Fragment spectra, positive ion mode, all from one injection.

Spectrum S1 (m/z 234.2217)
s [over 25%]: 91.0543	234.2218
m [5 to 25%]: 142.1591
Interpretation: Likely formula C16H27N ([M+H]+, ion C16H28N+). Class: Benzene and substituted derivatives. Estimated probability 0.93. Retention time: 7.5 min.
Fragment ions: 91.0543: C7H7+; 142.1591: C9H20N+ (C7H8 lost); 234.2218: C16H28N+ precursor
Structure candidates, most likely first: N-benzyl-N-methyloctan-1-amine, CCCCCCCCN(C)Cc1ccccc1 as [M+H]+, p=29%; benzyl(tripropyl)azanium, CCC[N+](CCC)(CCC)Cc1ccccc1 as [M]+, p=11%; N-benzylnonan-1-amine, CCCCCCCCCNCc1ccccc1 as [M+H]+, p=8%; not listed, p=52%

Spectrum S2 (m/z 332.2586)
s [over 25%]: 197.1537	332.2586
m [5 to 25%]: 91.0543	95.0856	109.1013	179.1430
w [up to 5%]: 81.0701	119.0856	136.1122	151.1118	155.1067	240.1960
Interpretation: Composition C21H34NO2+; not identified further. Estimated probability 0.98. Retention time: 7.5 min.
Fragment ions: 91.0543: C7H7+; 95.0856: C7H11+; 109.1013: C8H13+; 119.0856: C9H11+; 151.1118: C10H15O+; 179.1430: C12H19O+; 197.1537: C12H21O2+; 332.2586: C21H34NO2+ precursor

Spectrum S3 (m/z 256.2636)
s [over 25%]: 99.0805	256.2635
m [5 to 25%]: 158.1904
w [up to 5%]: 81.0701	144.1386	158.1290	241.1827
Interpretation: Likely formula C16H34NO ([M]+, ion C16H34NO+). Estimated probability 0.94. Retention time: 7.1 min.
Fragment ions: 81.0701: C6H9+; 99.0805: C6H11O+; 158.1904: C10H24N+ (C6H10O lost); 256.2635: C16H34NO+ precursor
Structure candidates for C16H34NO [M]+, most likely first: CCCCCCCC[N+](C)(C)CCCCC(C)=O (in silico), p=21%; not listed, p=79%

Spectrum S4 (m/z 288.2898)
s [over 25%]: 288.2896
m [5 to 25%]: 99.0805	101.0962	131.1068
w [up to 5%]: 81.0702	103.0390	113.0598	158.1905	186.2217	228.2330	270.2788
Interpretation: Composition C17H38NO2+; not identified further. Estimated probability 0.94. Retention time: 7.7 min.
Fragment ions: 99.0805: C6H11O+; 101.0962: C6H13O+; 131.1068: C7H15O2+; 158.1905: C10H24N+; 186.2217: C12H28N+; 228.2330: C14H30NO+ (C3H8O lost); 288.2896: C17H38NO2+ precursor

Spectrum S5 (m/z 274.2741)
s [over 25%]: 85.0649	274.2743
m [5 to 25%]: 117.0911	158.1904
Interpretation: Composition C16H36NO2+; not identified further. Estimated probability 0.98. Retention time: 7.4 min.
Fragment ions: 85.0649: C5H9O+; 117.0911: C6H13O2+; 158.1904: C10H24N+; 274.2743: C16H36NO2+ precursor

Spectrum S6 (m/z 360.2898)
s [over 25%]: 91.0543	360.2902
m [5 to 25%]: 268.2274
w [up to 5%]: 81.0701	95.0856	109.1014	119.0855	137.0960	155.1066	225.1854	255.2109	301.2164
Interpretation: Composition C23H38NO2+; not identified further. Estimated probability 1.00. Retention time: 8.2 min.
Fragment ions: 81.0701: C6H9+; 91.0543: C7H7+; 95.0856: C7H11+; 109.1014: C8H13+; 119.0855: C9H11+; 137.0960: C9H13O+; 155.1066: C9H15O2+; 225.1854: C14H25O2+; 268.2274: C16H30NO2+ (C7H8 lost); 301.2164: C20H29O2+ (C3H9N lost); 360.2902: C23H38NO2+ precursor

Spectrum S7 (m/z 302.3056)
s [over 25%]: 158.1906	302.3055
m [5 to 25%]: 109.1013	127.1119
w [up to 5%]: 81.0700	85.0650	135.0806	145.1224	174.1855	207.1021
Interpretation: Composition C18H40NO2+; not identified further. Estimated probability 0.93. Retention time: 6.4 min.
Fragment ions: 85.0650: C5H9O+; 109.1013: C8H13+; 127.1119: C8H15O+; 145.1224: C8H17O2+; 158.1906: C10H24N+; 302.3055: C18H40NO2+ precursor

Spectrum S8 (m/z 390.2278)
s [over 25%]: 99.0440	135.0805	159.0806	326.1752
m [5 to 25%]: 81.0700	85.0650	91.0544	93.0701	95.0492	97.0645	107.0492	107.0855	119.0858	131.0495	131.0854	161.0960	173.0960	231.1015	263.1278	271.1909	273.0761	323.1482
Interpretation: Composition C22H32NO5+; not identified further. Estimated probability 1.00. Retention time: 7.6 min.
Fragment ions: 81.0700: C6H9+; 85.0650: C5H9O+; 91.0544: C7H7+; 93.0701: C7H9+; 95.0492: C6H7O+; 97.0645: C6H9O+; 99.0440: C5H7O2+; 107.0492: C7H7O+; 107.0855: C8H11+; 119.0858: C9H11+; 131.0495: C9H7O+; 131.0854: C10H11+; 135.0805: C9H11O+; 159.0806: C11H11O+; 161.0960: C11H13O+; 173.0960: C12H13O+; 231.1015: C14H15O3+; 263.1278: C15H19O4+; 271.1909: C15H27O4+; 326.1752: C20H24NO3+ (C2H8O2 lost)

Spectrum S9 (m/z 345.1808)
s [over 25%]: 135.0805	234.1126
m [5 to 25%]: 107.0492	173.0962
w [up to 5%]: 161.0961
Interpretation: Composition C19H25N2O4+; not identified further. Estimated probability 0.97. Retention time: 8.2 min.
Fragment ions: 107.0492: C7H7O+; 135.0805: C9H11O+; 173.0962: C12H13O+; 234.1126: C13H16NO3+

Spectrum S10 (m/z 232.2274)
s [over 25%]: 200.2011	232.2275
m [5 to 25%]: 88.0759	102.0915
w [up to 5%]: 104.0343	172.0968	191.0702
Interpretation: Composition C13H30NO2+; not identified further. Estimated probability 0.98. Retention time: 6.4 min.
Fragment ions: 88.0759: C4H10NO+; 102.0915: C5H12NO+; 200.2011: C12H26NO+ (CH4O lost); 232.2275: C13H30NO2+ precursor

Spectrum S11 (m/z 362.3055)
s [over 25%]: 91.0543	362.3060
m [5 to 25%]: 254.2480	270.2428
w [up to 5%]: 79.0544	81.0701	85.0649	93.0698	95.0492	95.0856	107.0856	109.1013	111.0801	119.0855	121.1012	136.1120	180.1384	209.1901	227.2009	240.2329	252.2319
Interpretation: Composition C23H40NO2+; not identified further. Estimated probability 1.00. Retention time: 7.0 min.
Fragment ions: 81.0701: C6H9+; 91.0543: C7H7+; 93.0698: C7H9+; 95.0856: C7H11+; 107.0856: C8H11+; 121.1012: C9H13+; 136.1120: C9H14N+; 180.1384: C11H18NO+; 227.2009: C14H27O2+; 252.2319: C16H30NO+; 254.2480: C16H32NO+; 270.2428: C16H32NO2+ (C7H8 lost); 362.3060: C23H40NO2+ precursor

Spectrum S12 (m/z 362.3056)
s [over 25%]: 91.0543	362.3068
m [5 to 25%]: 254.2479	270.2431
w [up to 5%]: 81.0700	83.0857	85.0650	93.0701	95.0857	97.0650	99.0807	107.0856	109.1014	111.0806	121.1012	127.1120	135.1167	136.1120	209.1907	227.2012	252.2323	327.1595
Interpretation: Composition C23H40NO2+; not identified further. Estimated probability 1.00. Retention time: 7.7 min.
Fragment ions: 81.0700: C6H9+; 83.0857: C6H11+; 85.0650: C5H9O+; 91.0543: C7H7+; 93.0701: C7H9+; 95.0857: C7H11+; 97.0650: C6H9O+; 99.0807: C6H11O+; 107.0856: C8H11+; 109.1014: C8H13+; 111.0806: C7H11O+; 121.1012: C9H13+; 127.1120: C8H15O+; 135.1167: C10H15+; 136.1120: C9H14N+; 209.1907: C14H25O+; 227.2012: C14H27O2+; 252.2323: C16H30NO+; 254.2479: C16H32NO+; 270.2431: C16H32NO2+ (C7H8 lost); 362.3068: C23H40NO2+ precursor

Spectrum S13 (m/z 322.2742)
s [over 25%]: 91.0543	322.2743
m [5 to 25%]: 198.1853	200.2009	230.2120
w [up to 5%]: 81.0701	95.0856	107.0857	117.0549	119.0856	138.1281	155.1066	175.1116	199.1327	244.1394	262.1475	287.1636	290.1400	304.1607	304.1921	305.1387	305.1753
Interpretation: Composition C20H36NO2+; not identified further. Estimated probability 0.99. Retention time: 7.4 min.
Fragment ions: 81.0701: C6H9+; 91.0543: C7H7+; 95.0856: C7H11+; 107.0857: C8H11+; 119.0856: C9H11+; 138.1281: C9H16N+; 155.1066: C9H15O2+; 175.1116: C12H15O+; 198.1853: C12H24NO+; 200.2009: C12H26NO+; 230.2120: C13H28NO2+ (C7H8 lost); 322.2743: C20H36NO2+ precursor

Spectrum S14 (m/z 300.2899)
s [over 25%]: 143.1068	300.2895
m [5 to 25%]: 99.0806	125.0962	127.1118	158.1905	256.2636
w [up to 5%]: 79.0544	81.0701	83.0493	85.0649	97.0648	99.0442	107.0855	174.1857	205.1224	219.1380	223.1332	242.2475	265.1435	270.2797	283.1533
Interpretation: Composition C18H38NO2+; not identified further. May be an in-source fragment. Estimated probability 0.99. Retention time: 6.7 min.
Fragment ions: 79.0544: C6H7+; 81.0701: C6H9+; 83.0493: C5H7O+; 85.0649: C5H9O+; 97.0648: C6H9O+; 99.0442: C5H7O2+; 99.0806: C6H11O+; 107.0855: C8H11+; 125.0962: C8H13O+; 127.1118: C8H15O+; 143.1068: C8H15O2+; 158.1905: C10H24N+; 174.1857: C10H24NO+; 242.2475: C15H32NO+ (C3H6O lost); 256.2636: C16H34NO+ (C2H4O lost); 270.2797: C17H36NO+ (CH2O lost); 300.2895: C18H38NO2+ precursor

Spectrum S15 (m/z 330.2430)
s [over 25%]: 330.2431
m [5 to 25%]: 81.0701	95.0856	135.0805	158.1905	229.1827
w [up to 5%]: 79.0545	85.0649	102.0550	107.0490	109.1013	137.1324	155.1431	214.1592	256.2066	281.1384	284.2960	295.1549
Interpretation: Composition C21H32NO2+; not identified further. Estimated probability 0.96. Retention time: 7.2 min.
Fragment ions: 79.0545: C6H7+; 81.0701: C6H9+; 85.0649: C5H9O+; 95.0856: C7H11+; 102.0550: C4H8NO2+; 107.0490: C7H7O+; 109.1013: C8H13+; 135.0805: C9H11O+; 137.1324: C10H17+; 155.1431: C10H19O+; 158.1905: C10H24N+; 214.1592: C15H20N+; 229.1827: C16H23N+•; 256.2066: C18H26N+ (C3H6O2 lost); 330.2431: C21H32NO2+ precursor

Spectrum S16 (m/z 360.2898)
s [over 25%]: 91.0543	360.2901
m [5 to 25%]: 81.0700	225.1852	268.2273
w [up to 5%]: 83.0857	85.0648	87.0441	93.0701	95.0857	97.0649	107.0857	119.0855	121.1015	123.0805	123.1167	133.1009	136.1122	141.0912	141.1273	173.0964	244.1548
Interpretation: Likely formula C23H38NO2 ([M]+, ion C23H38NO2+). Estimated probability 0.76. Retention time: 7.9 min.
Fragment ions: 81.0700: C6H9+; 85.0648: C5H9O+; 87.0441: C4H7O2+; 91.0543: C7H7+; 93.0701: C7H9+; 95.0857: C7H11+; 97.0649: C6H9O+; 107.0857: C8H11+; 119.0855: C9H11+; 121.1015: C9H13+; 123.1167: C9H15+; 133.1009: C10H13+; 136.1122: C9H14N+; 141.0912: C8H13O2+; 225.1852: C14H25O2+; 268.2273: C16H30NO2+ (C7H8 lost); 360.2901: C23H38NO2+ precursor

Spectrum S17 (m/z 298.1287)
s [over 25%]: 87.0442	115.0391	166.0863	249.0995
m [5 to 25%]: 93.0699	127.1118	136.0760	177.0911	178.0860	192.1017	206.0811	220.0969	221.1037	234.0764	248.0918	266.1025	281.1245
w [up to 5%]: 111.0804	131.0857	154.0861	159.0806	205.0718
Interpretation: Composition C14H20NO6+; not identified further. Estimated probability 0.97. Retention time: 6.7 min.
Fragment ions: 87.0442: C4H7O2+; 93.0699: C7H9+; 111.0804: C7H11O+; 115.0391: C5H7O3+; 127.1118: C8H15O+; 131.0857: C10H11+; 136.0760: C8H10NO+; 154.0861: C8H12NO2+; 159.0806: C11H11O+; 166.0863: C9H12NO2+; 177.0911: C11H13O2+; 178.0860: C10H12NO2+; 192.1017: C11H14NO2+; 205.0718: C8H13O6+ (C6H7N lost); 206.0811: C11H12NO3+ (C3H8O3 lost); 220.0969: C12H14NO3+ (C2H6O3 lost); 234.0764: C12H12NO4+ (C2H8O2 lost); 248.0918: C13H14NO4+ (CH6O2 lost); 249.0995: C13H15NO4+•; 266.1025: C13H16NO5+ (CH4O lost)

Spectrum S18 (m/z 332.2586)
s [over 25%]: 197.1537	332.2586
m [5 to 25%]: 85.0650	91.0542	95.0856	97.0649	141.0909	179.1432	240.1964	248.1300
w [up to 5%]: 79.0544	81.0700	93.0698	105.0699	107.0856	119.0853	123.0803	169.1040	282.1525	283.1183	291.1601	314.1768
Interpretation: Composition C21H34NO2+; not identified further. Estimated probability 0.99. Retention time: 7.0 min.
Fragment ions: 79.0544: C6H7+; 81.0700: C6H9+; 85.0650: C5H9O+; 91.0542: C7H7+; 93.0698: C7H9+; 95.0856: C7H11+; 97.0649: C6H9O+; 105.0699: C8H9+; 107.0856: C8H11+; 119.0853: C9H11+; 123.0803: C8H11O+; 141.0909: C8H13O2+; 179.1432: C12H19O+; 197.1537: C12H21O2+; 240.1964: C14H26NO2+ (C7H8 lost); 332.2586: C21H34NO2+ precursor

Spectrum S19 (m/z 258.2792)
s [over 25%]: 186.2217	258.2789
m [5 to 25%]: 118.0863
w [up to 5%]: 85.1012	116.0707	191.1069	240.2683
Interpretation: Composition C16H36NO+; not identified further. Estimated probability 0.98. Retention time: 7.9 min.
Fragment ions: 85.1012: C6H13+; 186.2217: C12H28N+ (C4H8O lost); 240.2683: C16H34N+ (H2O lost); 258.2789: C16H36NO+ precursor

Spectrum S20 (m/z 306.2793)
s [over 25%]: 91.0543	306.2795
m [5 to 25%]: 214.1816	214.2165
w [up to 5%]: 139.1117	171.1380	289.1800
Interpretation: Composition C20H36NO+; not identified further. Class: Benzene and substituted derivatives. Estimated probability 1.00. Retention time: 7.2 min.
Fragment ions: 91.0543: C7H7+; 139.1117: C9H15O+; 214.2165: C13H28NO+ (C7H8 lost); 306.2795: C20H36NO+ precursor
Structure candidates for C20H36NO [M]+, most likely first: C[N+](C)(CCCCCCCCCCCO)Cc1ccccc1 (in silico), p=10%; not listed, p=90%

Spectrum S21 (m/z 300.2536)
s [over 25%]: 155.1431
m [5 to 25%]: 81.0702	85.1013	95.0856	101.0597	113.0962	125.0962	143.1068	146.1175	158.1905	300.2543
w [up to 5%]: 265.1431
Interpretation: Composition C17H34NO3+; not identified further. Estimated probability 0.99. Retention time: 7.0 min.
Fragment ions: 81.0702: C6H9+; 85.1013: C6H13+; 95.0856: C7H11+; 101.0597: C5H9O2+; 113.0962: C7H13O+; 125.0962: C8H13O+; 143.1068: C8H15O2+; 146.1175: C7H16NO2+; 155.1431: C10H19O+; 158.1905: C10H24N+; 300.2543: C17H34NO3+ precursor

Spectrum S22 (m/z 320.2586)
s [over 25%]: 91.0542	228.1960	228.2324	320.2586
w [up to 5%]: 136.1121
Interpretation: Likely formula C20H34NO2 ([M]+, ion C20H34NO2+). Estimated probability 0.73. Retention time: 7.8 min.
Fragment ions: 91.0542: C7H7+; 136.1121: C9H14N+; 228.1960: C13H26NO2+ (C7H8 lost); 228.2324: C14H30NO+ (C6H4O lost); 320.2586: C20H34NO2+ precursor
Structure candidates for C20H34NO2 [M]+, most likely first: C[N+](C)(CCCCCCCCCCC(=O)O)Cc1ccccc1 (in silico), p=20%; not listed, p=80%

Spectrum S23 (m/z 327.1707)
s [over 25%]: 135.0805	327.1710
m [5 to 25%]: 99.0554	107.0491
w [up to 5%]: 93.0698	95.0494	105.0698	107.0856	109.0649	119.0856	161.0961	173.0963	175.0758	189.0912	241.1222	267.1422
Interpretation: Likely formula C19H22N2O3 ([M+H]+, ion C19H23N2O3+). Estimated probability 0.93. Retention time: 6.7 min.
Fragment ions: 95.0494: C6H7O+; 99.0554: C4H7N2O+; 105.0698: C8H9+; 107.0491: C7H7O+; 135.0805: C9H11O+; 173.0963: C12H13O+; 327.1710: C19H23N2O3+ precursor

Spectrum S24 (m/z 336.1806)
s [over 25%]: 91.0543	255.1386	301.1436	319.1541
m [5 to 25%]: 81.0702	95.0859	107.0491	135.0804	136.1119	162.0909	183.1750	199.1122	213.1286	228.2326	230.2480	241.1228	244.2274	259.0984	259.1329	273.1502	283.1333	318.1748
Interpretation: Likely formula C18H22O5 ([M+NH4]+, ion C18H26NO5+). Estimated probability 0.94. Retention time: 7.0 min.
Fragment ions: 81.0702: C6H9+; 91.0543: C7H7+; 95.0859: C7H11+; 107.0491: C7H7O+; 135.0804: C9H11O+; 162.0909: C10H12NO+; 183.1750: C12H23O+; 199.1122: C14H15O+; 241.1228: C16H17O2+ (C2H9NO3 lost); 255.1386: C17H19O2+ (CH7NO3 lost); 259.1329: C16H19O3+ (C2H7NO2 lost); 283.1333: C18H19O3+ (2 H2O + NH3 lost); 301.1436: C18H21O4+ (H2O + NH3 lost); 319.1541: C18H23O5+ (NH3 lost)

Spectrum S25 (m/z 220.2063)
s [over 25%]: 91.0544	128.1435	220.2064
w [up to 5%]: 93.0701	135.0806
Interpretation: Composition C15H26N+; not identified further. Estimated probability 1.00. Retention time: 6.5 min.
Fragment ions: 91.0544: C7H7+; 93.0701: C7H9+; 128.1435: C8H18N+ (C7H8 lost); 220.2064: C15H26N+ precursor

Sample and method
Source given for the study: environmental samples
Acquired on: Q Exactive
Sample metadata: material: coastal water dissolved organic matter (PPL extract)
Project: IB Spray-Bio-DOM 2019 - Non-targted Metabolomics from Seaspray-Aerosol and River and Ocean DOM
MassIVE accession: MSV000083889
